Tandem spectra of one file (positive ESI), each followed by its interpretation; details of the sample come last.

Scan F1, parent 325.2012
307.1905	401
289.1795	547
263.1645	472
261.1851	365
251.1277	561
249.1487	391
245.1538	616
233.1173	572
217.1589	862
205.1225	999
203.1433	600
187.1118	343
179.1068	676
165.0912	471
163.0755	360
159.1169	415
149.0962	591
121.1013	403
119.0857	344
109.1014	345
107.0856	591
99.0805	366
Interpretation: The ion is C18H29O5+. Estimated probability 1.00. Observed at 8.2 min.
Assigned peaks: 307.1905 = C18H27O4+ (H2O lost); 289.1795 = C18H25O3+ (2 H2O lost); 263.1645 = C16H23O3+ (C2H6O2 lost); 261.1851 = C17H25O2+ (CH2O2 + H2O lost); 251.1277 = C14H19O4+ (C4H10O lost); 249.1487 = C15H21O3+ (C3H8O2 lost); 245.1538 = C16H21O2+ (C2H8O3 lost); 217.1589 = C15H21O+; 205.1225 = C13H17O2+; 203.1433 = C14H19O+; 179.1068 = C11H15O2+; 165.0912 = C10H13O2+; 163.0755 = C10H11O2+; 159.1169 = C12H15+; 149.0962 = C10H13O+; 121.1013 = C9H13+; 119.0857 = C9H11+; 109.1014 = C8H13+; 107.0856 = C8H11+; 99.0805 = C6H11O+

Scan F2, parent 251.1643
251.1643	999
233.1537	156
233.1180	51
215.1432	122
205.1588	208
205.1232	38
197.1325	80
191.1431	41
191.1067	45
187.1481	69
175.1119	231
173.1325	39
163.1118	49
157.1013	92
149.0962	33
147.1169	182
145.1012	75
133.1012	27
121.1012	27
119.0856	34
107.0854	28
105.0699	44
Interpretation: Ion C15H23O3+, likely [M+H]+ of C15H22O3; structure open. Estimated probability 0.92. Observed at 8.2 min.
Assigned peaks: 251.1643 = C15H23O3+ precursor; 233.1537 = C15H21O2+ (H2O lost); 215.1432 = C15H19O+ (2 H2O lost); 205.1588 = C14H21O+ (CH2O2 lost); 205.1232 = C13H17O2+ (C2H6O lost); 197.1325 = C15H17+ (3 H2O lost); 191.1431 = C13H19O+ (C2H4O2 lost); 191.1067 = C12H15O2+ (C3H8O lost); 187.1481 = C14H19+ (CH2O2 + H2O lost); 175.1119 = C12H15O+ (C3H8O2 lost); 173.1325 = C13H17+ (C2H6O3 lost); 163.1118 = C11H15O+ (C4H8O2 lost); 157.1013 = C12H13+ (C3H10O3 lost); 149.0962 = C10H13O+; 147.1169 = C11H15+; 133.1012 = C10H13+; 121.1012 = C9H13+; 119.0856 = C9H11+; 107.0854 = C8H11+; 105.0699 = C8H9+

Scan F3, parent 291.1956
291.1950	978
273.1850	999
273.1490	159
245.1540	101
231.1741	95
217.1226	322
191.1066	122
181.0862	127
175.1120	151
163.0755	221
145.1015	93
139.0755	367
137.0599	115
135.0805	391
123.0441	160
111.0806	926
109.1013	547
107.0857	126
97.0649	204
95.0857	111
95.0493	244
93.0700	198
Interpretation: The ion is C18H27O3+. Estimated probability 1.00. Observed at 8.2 min.
Assigned peaks: 291.1950 = C18H27O3+ precursor; 273.1850 = C18H25O2+ (H2O lost); 245.1540 = C16H21O2+ (C2H6O lost); 231.1741 = C16H23O+ (C2H4O2 lost); 217.1226 = C14H17O2+ (C4H10O lost); 191.1066 = C12H15O2+; 181.0862 = C10H13O3+; 175.1120 = C12H15O+; 163.0755 = C10H11O2+; 139.0755 = C8H11O2+; 137.0599 = C8H9O2+; 135.0805 = C9H11O+; 123.0441 = C7H7O2+; 111.0806 = C7H11O+; 109.1013 = C8H13+; 107.0857 = C8H11+; 97.0649 = C6H9O+; 95.0857 = C7H11+; 95.0493 = C6H7O+; 93.0700 = C7H9+

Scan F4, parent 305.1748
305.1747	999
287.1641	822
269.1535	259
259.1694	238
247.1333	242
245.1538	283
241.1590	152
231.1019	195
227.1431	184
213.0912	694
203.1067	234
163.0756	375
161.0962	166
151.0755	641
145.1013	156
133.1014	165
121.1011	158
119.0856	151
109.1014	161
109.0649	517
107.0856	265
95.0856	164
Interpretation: The ion is C18H25O4+. Estimated probability 1.00. Observed at 8.3 min.
Assigned peaks: 305.1747 = C18H25O4+ precursor; 287.1641 = C18H23O3+ (H2O lost); 269.1535 = C18H21O2+ (2 H2O lost); 259.1694 = C17H23O2+ (CH2O2 lost); 247.1333 = C15H19O3+ (C3H6O lost); 245.1538 = C16H21O2+ (C2H4O2 lost); 241.1590 = C17H21O+ (CH2O2 + H2O lost); 231.1019 = C14H15O3+ (C4H10O lost); 227.1431 = C16H19O+ (C2H6O3 lost); 203.1067 = C13H15O2+; 163.0756 = C10H11O2+; 161.0962 = C11H13O+; 151.0755 = C9H11O2+; 133.1014 = C10H13+; 121.1011 = C9H13+; 119.0856 = C9H11+; 109.1014 = C8H13+; 109.0649 = C7H9O+; 107.0856 = C8H11+; 95.0856 = C7H11+

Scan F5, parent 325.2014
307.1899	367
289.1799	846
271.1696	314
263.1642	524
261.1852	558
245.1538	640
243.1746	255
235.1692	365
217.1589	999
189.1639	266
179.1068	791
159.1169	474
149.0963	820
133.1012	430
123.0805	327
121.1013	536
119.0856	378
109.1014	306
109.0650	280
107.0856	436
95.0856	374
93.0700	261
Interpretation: The ion is C18H29O5+. Estimated probability 1.00. Observed at 8.3 min.
Assigned peaks: 307.1899 = C18H27O4+ (H2O lost); 289.1799 = C18H25O3+ (2 H2O lost); 271.1696 = C18H23O2+ (3 H2O lost); 263.1642 = C16H23O3+ (C2H6O2 lost); 261.1852 = C17H25O2+ (CH2O2 + H2O lost); 245.1538 = C16H21O2+ (C2H8O3 lost); 243.1746 = C17H23O+ (CH6O4 lost); 235.1692 = C15H23O2+ (C3H6O3 lost); 217.1589 = C15H21O+; 189.1639 = C14H21+; 179.1068 = C11H15O2+; 159.1169 = C12H15+; 149.0963 = C10H13O+; 133.1012 = C10H13+; 123.0805 = C8H11O+; 121.1013 = C9H13+; 119.0856 = C9H11+; 109.1014 = C8H13+; 109.0650 = C7H9O+; 107.0856 = C8H11+; 95.0856 = C7H11+; 93.0700 = C7H9+

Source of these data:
Source given for the study: Ocean Environmental Samples
MS platform: Q Exactive
Study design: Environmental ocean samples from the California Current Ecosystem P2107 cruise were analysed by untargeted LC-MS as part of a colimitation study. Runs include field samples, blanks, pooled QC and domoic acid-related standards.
Sample metadata: method: Q Exactive
Data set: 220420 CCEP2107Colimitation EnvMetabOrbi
